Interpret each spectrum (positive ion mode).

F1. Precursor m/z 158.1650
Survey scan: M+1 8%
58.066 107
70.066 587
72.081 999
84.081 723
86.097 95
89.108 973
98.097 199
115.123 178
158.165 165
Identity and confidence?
Ion C8H20N3+, likely [M+H]+ of C8H19N3; structure open. Likely class: Organonitrogen compounds. Confidence 0.96. Observed at 14.1 min. CE 35.
Peak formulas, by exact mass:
- 158.165: precursor
- 115.123: C6H15N2+ (loss of C2H5N)
- 98.097: C6H12N+ (loss of C2H8N2)
- 89.108: C4H13N2+ (loss of C4H7N)
- 86.097: C5H12N+ (loss of C3H8N2)
- 84.081: C5H10N+ (loss of C3H10N2)
- 72.081: C4H10N+ (loss of C4H10N2)
- 70.066: C4H8N+ (loss of C4H12N2)
- 58.066: C3H8N+
Structure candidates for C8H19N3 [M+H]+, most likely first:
- NCC=CCNCCCCN (in silico): 0.15
- CNCCCNCC=CCN (in silico): 0.03
- not listed: 0.82

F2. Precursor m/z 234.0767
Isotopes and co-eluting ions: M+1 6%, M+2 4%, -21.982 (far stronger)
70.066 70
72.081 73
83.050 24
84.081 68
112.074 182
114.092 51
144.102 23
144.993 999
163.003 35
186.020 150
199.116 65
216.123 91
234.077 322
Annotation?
Ion C7H17NNaO4S+, likely [M+Na]+ of C7H17NO4S; structure open. Confidence 0.96. Observed at 11.7 min. CE 35.
Peak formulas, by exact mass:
- 234.077: precursor
- 144.993: C3H6NaO3S+ (loss of C4H11NO)
- 114.092: C6H12NO+
- 112.074: C4H11NNaO+
- 84.081: C5H10N+
- 72.081: C4H10N+
- 70.066: C4H8N+
Structure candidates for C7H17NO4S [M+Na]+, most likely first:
- C[N+](C)(CCO)CCCS(=O)(=O)[O-]: 0.35
- 3-[2-hydroxypropyl(methyl)amino]propane-1-sulfonic acid, CC(O)CN(C)CCCS(=O)(=O)O: 0.05
- CC[N+]([O-])(CC)CCCS(=O)(=O)O (in silico): 0.03
- not listed: 0.57

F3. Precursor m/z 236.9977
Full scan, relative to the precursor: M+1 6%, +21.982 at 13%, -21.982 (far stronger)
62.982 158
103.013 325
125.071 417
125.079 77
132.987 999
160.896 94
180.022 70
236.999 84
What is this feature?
No annotation. Observed at 10.9 min. CE 35.

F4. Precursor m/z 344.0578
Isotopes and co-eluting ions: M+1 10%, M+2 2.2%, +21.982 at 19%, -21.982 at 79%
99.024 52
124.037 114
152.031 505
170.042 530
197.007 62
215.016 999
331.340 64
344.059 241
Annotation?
Ion C11H15NNaO10+, likely [M+Na]+ of C11H15NO10; structure open. Confidence 0.97. Observed at 12.6 min. CE 35.
Peak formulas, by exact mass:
- 344.059: precursor
- 215.016: C6H8NaO7+
- 197.007: C8H5O6+
- 170.042: C5H9NNaO4+
- 152.031: C5H7NNaO3+
- 124.037: C4H7NNaO2+
Structure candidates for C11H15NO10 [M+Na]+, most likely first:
- O=C(O)CCC(NC(=O)CC(O)(CC(=O)O)C(=O)O)C(=O)O: 0.16
- O=C(O)CCC(NC(=O)C(O)(CC(=O)O)CC(=O)O)C(=O)O: 0.05
- NC(CCC(=O)OC(CC(=O)O)(CC(=O)O)C(=O)O)C(=O)O: 0.05
- NC(CCC(=O)O)C(=O)OC(CC(=O)O)(CC(=O)O)C(=O)O: 0.04
- not listed: 0.70

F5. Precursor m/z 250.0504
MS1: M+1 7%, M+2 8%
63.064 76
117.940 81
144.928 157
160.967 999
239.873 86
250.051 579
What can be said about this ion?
Ion formula C7H17KNO4S+; adduct and structure open. This ion alone may not settle the call. Confidence 0.98. Observed at 15.8 min. CE 35.
Peak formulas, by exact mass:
- 250.051: precursor
- 160.967: C3H6KO3S+ (loss of C4H11NO)

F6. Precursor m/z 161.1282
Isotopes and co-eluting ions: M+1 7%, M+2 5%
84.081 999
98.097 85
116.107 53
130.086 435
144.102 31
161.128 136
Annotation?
[M+H]+ of N-Methyllysine (C7H16N2O2); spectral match. CNCCCCC(N)C(=O)O Isomers are not excluded. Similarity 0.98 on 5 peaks. Observed at 11.6 min. CE 35.
Peak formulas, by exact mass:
- 161.128: precursor
- 144.102: C7H14NO2+ (loss of NH3)
- 130.086: C6H12NO2+ (loss of CH5N)
- 116.107: C6H14NO+ (loss of CH3NO)
- 98.097: C6H12N+ (loss of CH5NO2)
- 84.081: C5H10N+ (loss of C2H7NO2)

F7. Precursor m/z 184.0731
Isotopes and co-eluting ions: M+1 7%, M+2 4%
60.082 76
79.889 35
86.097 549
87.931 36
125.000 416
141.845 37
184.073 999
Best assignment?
C5H15NO4P, seen as [M]+; assigned to Phosphocholine, C[N+](C)(C)CCOP(=O)([O-])O. Confidence 0.95. Observed at 11.4 min. CE 35.
Peak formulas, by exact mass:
- 184.073: precursor
- 125.000: C2H6O4P+ (loss of C3H9N)
- 86.097: C5H12N+ (loss of H3PO4)
- 60.082: C3H10N+ protonated trimethylamine
Structure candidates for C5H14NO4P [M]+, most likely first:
- Phosphocholine, C[N+](C)(C)CCOP(=O)([O-])O: 0.95
- not listed: 0.05

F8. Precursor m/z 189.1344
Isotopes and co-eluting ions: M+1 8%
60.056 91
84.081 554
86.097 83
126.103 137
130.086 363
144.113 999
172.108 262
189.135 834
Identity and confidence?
Putatively Homoarginine (C7H16N4O2, [M+H]+): N=C(N)NCCCCC(N)C(=O)O. Observed at 12.9 min. CE 35.
Peak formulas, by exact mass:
- 189.135: precursor
- 172.108: C7H14N3O2+ (loss of NH3)
- 144.113: C6H14N3O+ (loss of CH3NO)
- 130.086: C6H12NO2+ (loss of CH5N3)
- 126.103: C6H12N3+ (loss of CH5NO2)
- 86.097: C5H12N+
- 84.081: C5H10N+

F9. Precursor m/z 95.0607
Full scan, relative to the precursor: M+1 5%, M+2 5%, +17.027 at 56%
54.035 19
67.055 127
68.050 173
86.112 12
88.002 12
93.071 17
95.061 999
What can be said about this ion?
Ion C5H7N2+, likely [M+H]+ of C5H6N2; structure open. Confidence 0.93. Observed at 14.4 min. CE 35.
Peak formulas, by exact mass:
- 95.061: precursor
- 68.050: C4H6N+ (loss of HCN)
- 54.035: C3H4N+ (loss of C2H3N)
Structure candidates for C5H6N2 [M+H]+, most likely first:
- 2-methylpyrazine, Cc1cnccn1: 0.37
- not listed: 0.63

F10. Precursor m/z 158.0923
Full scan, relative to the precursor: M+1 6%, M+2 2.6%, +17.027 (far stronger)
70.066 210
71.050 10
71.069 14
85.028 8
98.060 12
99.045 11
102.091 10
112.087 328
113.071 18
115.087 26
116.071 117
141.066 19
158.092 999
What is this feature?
Ion formula C6H12N3O2+; adduct and structure open. Likely class: Carboxylic acids and derivatives. Confidence 1.00. Observed at 12.3 min. CE 35.
Peak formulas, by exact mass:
- 158.092: precursor
- 141.066: C6H9N2O2+ (loss of NH3)
- 116.071: C5H10NO2+ (loss of CH2N2)
- 115.087: C5H11N2O+ (loss of HNCO)
- 113.071: C5H9N2O+ (loss of CH3NO)
- 112.087: C5H10N3+ (loss of CH2O2)
- 70.066: C4H8N+ (loss of C2H4N2O2)

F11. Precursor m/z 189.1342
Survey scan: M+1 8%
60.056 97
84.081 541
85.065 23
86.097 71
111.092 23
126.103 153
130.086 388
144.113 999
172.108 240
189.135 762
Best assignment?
Homoarginine, C7H16N4O2, [M+H]+, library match (level 2). SMILES N=C(N)NCCCCC(N)C(=O)O. Observed at 12.5 min. CE 35.
Peak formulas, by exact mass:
- 189.135: precursor
- 172.108: C7H14N3O2+ (loss of NH3)
- 144.113: C6H14N3O+ (loss of CH3NO)
- 130.086: C6H12NO2+ (loss of CH5N3)
- 126.103: C6H12N3+ (loss of CH5NO2)
- 111.092: C6H11N2+ (loss of CH6N2O2)
- 86.097: C5H12N+
- 85.065: C5H9O+
- 84.081: C5H10N+

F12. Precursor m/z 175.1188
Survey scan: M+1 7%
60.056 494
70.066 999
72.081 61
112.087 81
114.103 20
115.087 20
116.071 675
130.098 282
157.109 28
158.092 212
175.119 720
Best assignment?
[M+H]+ of Arginine (C6H14N4O2); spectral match. NC(N)=NCCCC(N)C(=O)O. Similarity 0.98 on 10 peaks. Observed at 12.4 min. CE 35.
Peak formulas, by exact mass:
- 175.119: precursor
- 158.092: C6H12N3O2+ (loss of NH3)
- 157.109: C6H13N4O+ (loss of H2O)
- 130.098: C5H12N3O+ (loss of CH3NO)
- 116.071: C5H10NO2+ (loss of CH5N3)
- 115.087: C5H11N2O+ (loss of CH4N2O)
- 114.103: C5H12N3+ (loss of CH3NO2)
- 112.087: C5H10N3+ (loss of CH5NO2)
- 72.081: C4H10N+
- 70.066: C4H8N+

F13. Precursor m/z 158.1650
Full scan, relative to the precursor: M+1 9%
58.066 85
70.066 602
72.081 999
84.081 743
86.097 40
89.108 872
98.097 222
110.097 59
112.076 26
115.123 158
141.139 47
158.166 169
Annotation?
Ion C8H20N3+, likely [M+H]+ of C8H19N3; structure open. Confidence 0.96. Observed at 14.5 min. CE 35.
Peak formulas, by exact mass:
- 158.166: precursor
- 141.139: C8H17N2+ (loss of NH3)
- 115.123: C6H15N2+ (loss of C2H5N)
- 98.097: C6H12N+ (loss of C2H8N2)
- 89.108: C4H13N2+ (loss of C4H7N)
- 86.097: C5H12N+ (loss of C3H8N2)
- 84.081: C5H10N+ (loss of C3H10N2)
- 72.081: C4H10N+ (loss of C4H10N2)
- 70.066: C4H8N+ (loss of C4H12N2)
- 58.066: C3H8N+
Structure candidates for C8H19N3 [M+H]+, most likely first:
- NCC=CCNCCCCN (in silico): 0.15
- CNCCCNCC=CCN (in silico): 0.03
- not listed: 0.82

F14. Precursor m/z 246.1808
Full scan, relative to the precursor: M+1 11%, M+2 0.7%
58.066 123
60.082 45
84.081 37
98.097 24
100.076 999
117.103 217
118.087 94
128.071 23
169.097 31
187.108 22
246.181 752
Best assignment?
Ion C11H24N3O3+, likely [M]+ of C11H24N3O3; structure open. Confidence 0.71. Observed at 11.7 min. CE 35.
Peak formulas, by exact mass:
- 246.181: precursor
- 118.087: C5H12NO2+
- 117.103: C5H13N2O+
- 100.076: C5H10NO+
- 60.082: C3H10N+
- 58.066: C3H8N+
Structure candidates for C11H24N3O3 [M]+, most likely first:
- C[N+](C)(C)CC(=O)NCCCCC(N)C(=O)O: 0.22
- C[N+](C)(C)CC(=O)NC(CCCCN)C(=O)O (in silico): 0.12
- not listed: 0.66

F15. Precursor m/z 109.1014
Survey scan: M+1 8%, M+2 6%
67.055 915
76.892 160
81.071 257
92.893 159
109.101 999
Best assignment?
Ion formula C8H13+; adduct and structure open. Confidence 0.97. Observed at 13.9 min. CE 35.
Peak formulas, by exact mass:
- 109.101: precursor
- 81.071: C6H9+ (loss of C2H4)
- 67.055: C5H7+ (loss of C3H6)

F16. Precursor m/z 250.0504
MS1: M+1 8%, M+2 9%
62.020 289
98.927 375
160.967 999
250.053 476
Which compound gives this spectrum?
Ion formula C7H17KNO4S+; adduct and structure open. This ion alone may not settle the call. Confidence 0.96. Observed at 13.0 min. CE 35.
Peak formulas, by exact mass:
- 250.053: precursor
- 160.967: C3H6KO3S+ (loss of C4H11NO)

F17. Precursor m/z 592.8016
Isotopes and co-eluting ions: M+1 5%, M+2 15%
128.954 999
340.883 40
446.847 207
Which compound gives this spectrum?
No confident match or formula. Observed at 15.6 min. CE 35.

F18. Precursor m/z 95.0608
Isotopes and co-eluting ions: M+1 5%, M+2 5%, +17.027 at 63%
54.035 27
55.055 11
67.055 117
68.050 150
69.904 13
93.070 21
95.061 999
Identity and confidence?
Ion C5H7N2+, likely [M+H]+ of C5H6N2; structure open. Confidence 0.93. Observed at 13.6 min. CE 35.
Peak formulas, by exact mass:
- 95.061: precursor
- 68.050: C4H6N+ (loss of HCN)
- 55.055: C4H7+ (loss of CN2)
- 54.035: C3H4N+ (loss of C2H3N)
Structure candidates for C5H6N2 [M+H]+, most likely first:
- 2-methylpyrazine, Cc1cnccn1: 0.37
- not listed: 0.63

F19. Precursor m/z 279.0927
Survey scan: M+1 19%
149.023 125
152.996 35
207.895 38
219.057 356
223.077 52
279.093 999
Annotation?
No annotation. Observed at 14.7 min. CE 35.

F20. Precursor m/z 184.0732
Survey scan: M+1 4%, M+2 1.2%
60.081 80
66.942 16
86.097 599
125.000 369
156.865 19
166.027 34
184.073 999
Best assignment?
C5H15NO4P, seen as [M]+; assigned to Phosphocholine, C[N+](C)(C)CCOP(=O)([O-])O. Confidence 0.95. Observed at 11.0 min. CE 35.
Peak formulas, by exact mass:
- 184.073: precursor
- 125.000: C2H6O4P+ (loss of C3H9N)
- 86.097: C5H12N+ (loss of H3PO4)
- 60.081: C3H10N+ protonated trimethylamine
Structure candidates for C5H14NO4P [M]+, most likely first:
- Phosphocholine, C[N+](C)(C)CCOP(=O)([O-])O: 0.95
- not listed: 0.05

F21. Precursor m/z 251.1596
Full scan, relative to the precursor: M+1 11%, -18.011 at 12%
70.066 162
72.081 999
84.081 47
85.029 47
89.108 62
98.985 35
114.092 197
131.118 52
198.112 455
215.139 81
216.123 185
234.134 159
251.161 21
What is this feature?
Ion C10H23N2O5+, likely [M+H]+ of C10H22N2O5; structure open. Confidence 0.98. Observed at 11.8 min. CE 35.
Peak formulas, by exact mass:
- 251.161: precursor
- 234.134: C10H20NO5+ (loss of NH3)
- 216.123: C10H18NO4+ (loss of H2O + NH3)
- 215.139: C10H19N2O3+ (loss of 2 H2O)
- 198.112: C10H16NO3+ (loss of 2 H2O + NH3)
- 131.118: C6H15N2O+
- 114.092: C6H12NO+
- 89.108: C4H13N2+
- 85.029: C4H5O2+
- 84.081: C5H10N+
- 72.081: C4H10N+
- 70.066: C4H8N+
Structure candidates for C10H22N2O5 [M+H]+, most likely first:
- NCCCCNCC(=O)C(O)C(O)C(O)CO (in silico): 0.05
- NCCCCNC1C(O)OC(CO)C(O)C1O (in silico): 0.04
- NCCCCNCC1(O)OC(CO)C(O)C1O (in silico): 0.04
- NCCCCNC(C=O)C(O)C(O)C(O)CO (in silico): 0.03
- not listed: 0.84

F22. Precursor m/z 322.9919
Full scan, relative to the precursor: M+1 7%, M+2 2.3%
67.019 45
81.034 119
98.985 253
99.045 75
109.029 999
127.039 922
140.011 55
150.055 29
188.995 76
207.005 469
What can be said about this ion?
Ion formula C6H13O11P2+; adduct and structure open. Confidence 1.00. Observed at 11.0 min. CE 35.
Peak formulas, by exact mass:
- 127.039: C6H7O3+
- 109.029: C6H5O2+
- 99.045: C5H7O2+
- 98.985: H4O4P+
- 81.034: C5H5O+
- 67.019: C4H3O+
Structure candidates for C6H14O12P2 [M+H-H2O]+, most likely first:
- Fosfructose, O=P(O)(O)OCC1OC(O)(COP(=O)(O)O)C(O)C1O: 0.30
- 1,6-di-O-phosphono-fructose, O=C(COP(=O)(O)O)C(O)C(O)C(O)COP(=O)(O)O: 0.07
- not listed: 0.63

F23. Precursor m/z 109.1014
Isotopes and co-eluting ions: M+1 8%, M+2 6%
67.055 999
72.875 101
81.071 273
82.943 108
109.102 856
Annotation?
Ion formula C8H13+; adduct and structure open. Confidence 1.00. Observed at 14.5 min. CE 35.
Peak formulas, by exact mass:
- 109.102: precursor
- 81.071: C6H9+ (loss of C2H4)
- 67.055: C5H7+ (loss of C3H6)

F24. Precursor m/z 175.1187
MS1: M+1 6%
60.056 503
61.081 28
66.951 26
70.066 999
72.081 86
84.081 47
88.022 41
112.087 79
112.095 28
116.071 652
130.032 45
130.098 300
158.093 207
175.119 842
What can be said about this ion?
[M+H]+ of Arginine (C6H14N4O2); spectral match. NC(N)=NCCCC(N)C(=O)O. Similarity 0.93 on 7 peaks. Observed at 12.0 min. CE 35.
Peak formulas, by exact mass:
- 175.119: precursor
- 158.093: C6H12N3O2+ (loss of NH3)
- 130.098: C5H12N3O+ (loss of CH3NO)
- 116.071: C5H10NO2+ (loss of CH5N3)
- 112.087: C5H10N3+ (loss of CH5NO2)
- 72.081: C4H10N+
- 70.066: C4H8N+

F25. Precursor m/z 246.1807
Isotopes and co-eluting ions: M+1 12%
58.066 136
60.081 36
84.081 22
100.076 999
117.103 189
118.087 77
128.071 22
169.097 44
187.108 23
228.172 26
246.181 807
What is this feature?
Ion C11H24N3O3+, likely [M]+ of C11H24N3O3; structure open. Likely class: Carboxylic acids and derivatives. Confidence 0.71. Observed at 12.1 min. CE 35.
Peak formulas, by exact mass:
- 246.181: precursor
- 169.097: C8H13N2O2+ (loss of C3H11NO)
- 118.087: C5H12NO2+
- 117.103: C5H13N2O+
- 100.076: C5H10NO+
- 58.066: C3H8N+
Structure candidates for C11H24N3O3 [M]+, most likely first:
- C[N+](C)(C)CC(=O)NCCCCC(N)C(=O)O: 0.22
- C[N+](C)(C)CC(=O)NC(CCCCN)C(=O)O (in silico): 0.12
- not listed: 0.66

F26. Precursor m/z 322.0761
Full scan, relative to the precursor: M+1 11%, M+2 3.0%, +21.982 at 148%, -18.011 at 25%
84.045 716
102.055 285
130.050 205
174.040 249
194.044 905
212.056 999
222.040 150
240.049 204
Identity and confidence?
Ion C11H16NO10+, likely [M+H]+ of C11H15NO10; structure open. Likely class: Carboxylic acids and derivatives. Confidence 0.98. Observed at 12.7 min. CE 35.
Peak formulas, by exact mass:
- 240.049: C10H10NO6+ (loss of CH6O4)
- 222.040: C10H8NO5+
- 212.056: C9H10NO5+
- 194.044: C9H8NO4+
- 174.040: C6H8NO5+
- 130.050: C5H8NO3+
- 102.055: C4H8NO2+
- 84.045: C4H6NO+
Structure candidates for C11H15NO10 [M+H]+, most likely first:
- O=C(O)CCC(NC(=O)CC(O)(CC(=O)O)C(=O)O)C(=O)O: 0.30
- O=C(O)CCC(NC(=O)C(O)(CC(=O)O)CC(=O)O)C(=O)O: 0.23
- NC(CCC(=O)O)C(=O)OC(CC(=O)O)(CC(=O)O)C(=O)O: 0.05
- not listed: 0.42

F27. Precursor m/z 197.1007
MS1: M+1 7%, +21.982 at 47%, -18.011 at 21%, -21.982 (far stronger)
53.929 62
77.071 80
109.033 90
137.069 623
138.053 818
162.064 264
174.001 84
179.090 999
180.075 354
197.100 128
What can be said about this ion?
Putatively Arginine (C6H14N4O2, [M+Na]+): NC(N)=NCCCC(N)C(=O)O. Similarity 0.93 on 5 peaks. Observed at 12.3 min. CE 35.
Peak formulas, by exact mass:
- 197.100: precursor
- 180.075: C6H11N3NaO2+ (loss of NH3)
- 179.090: C6H12N4NaO+ (loss of H2O)
- 138.053: C5H9NNaO2+ (loss of CH5N3)
- 137.069: C5H10N2NaO+ (loss of CH4N2O)

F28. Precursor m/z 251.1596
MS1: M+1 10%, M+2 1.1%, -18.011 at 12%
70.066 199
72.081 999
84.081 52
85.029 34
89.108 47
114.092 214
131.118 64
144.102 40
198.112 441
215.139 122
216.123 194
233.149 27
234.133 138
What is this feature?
Ion C10H23N2O5+, likely [M+H]+ of C10H22N2O5; structure open. Confidence 0.98. Observed at 11.3 min. CE 35.
Peak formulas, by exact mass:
- 234.133: C10H20NO5+ (loss of NH3)
- 216.123: C10H18NO4+ (loss of H2O + NH3)
- 215.139: C10H19N2O3+ (loss of 2 H2O)
- 198.112: C10H16NO3+ (loss of 2 H2O + NH3)
- 144.102: C7H14NO2+
- 131.118: C6H15N2O+
- 114.092: C6H12NO+
- 89.108: C4H13N2+
- 84.081: C5H10N+
- 72.081: C4H10N+
- 70.066: C4H8N+
Structure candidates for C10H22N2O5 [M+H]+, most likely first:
- NCCCCNCC(=O)C(O)C(O)C(O)CO (in silico): 0.05
- NCCCCNC1C(O)OC(CO)C(O)C1O (in silico): 0.04
- NCCCCNCC1(O)OC(CO)C(O)C1O (in silico): 0.04
- NCCCCNC(C=O)C(O)C(O)C(O)CO (in silico): 0.03
- not listed: 0.84

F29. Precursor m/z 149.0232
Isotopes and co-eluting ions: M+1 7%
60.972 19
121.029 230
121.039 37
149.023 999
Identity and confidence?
Ion formula C8H5O3+; adduct and structure open. Confidence 0.91. Observed at 14.4 min. CE 35.
Peak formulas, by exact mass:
- 149.023: precursor
- 121.029: C7H5O2+ (loss of CO)

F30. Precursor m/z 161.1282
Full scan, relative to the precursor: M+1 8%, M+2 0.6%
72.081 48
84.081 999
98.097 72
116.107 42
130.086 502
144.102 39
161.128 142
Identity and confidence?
Level 2: N-Methyllysine | C7H16N2O2 | [M+H]+ | CNCCCCC(N)C(=O)O. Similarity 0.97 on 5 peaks. Observed at 11.2 min. CE 35.
Peak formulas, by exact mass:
- 161.128: precursor
- 144.102: C7H14NO2+ (loss of NH3)
- 130.086: C6H12NO2+ (loss of CH5N)
- 116.107: C6H14NO+ (loss of CH3NO)
- 98.097: C6H12N+ (loss of CH5NO2)
- 84.081: C5H10N+ (loss of C2H7NO2)

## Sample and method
Species: Mus musculus
MS platform: Thermo Q Exactive Orbitrap
Study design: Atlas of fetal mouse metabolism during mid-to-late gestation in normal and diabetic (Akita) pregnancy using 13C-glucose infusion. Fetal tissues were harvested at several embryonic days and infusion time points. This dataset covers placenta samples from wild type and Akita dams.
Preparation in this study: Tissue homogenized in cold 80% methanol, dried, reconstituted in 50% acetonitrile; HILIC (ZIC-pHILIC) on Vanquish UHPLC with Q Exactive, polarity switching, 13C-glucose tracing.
Genotype: wild type
Method: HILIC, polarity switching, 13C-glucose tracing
Material: placenta
Run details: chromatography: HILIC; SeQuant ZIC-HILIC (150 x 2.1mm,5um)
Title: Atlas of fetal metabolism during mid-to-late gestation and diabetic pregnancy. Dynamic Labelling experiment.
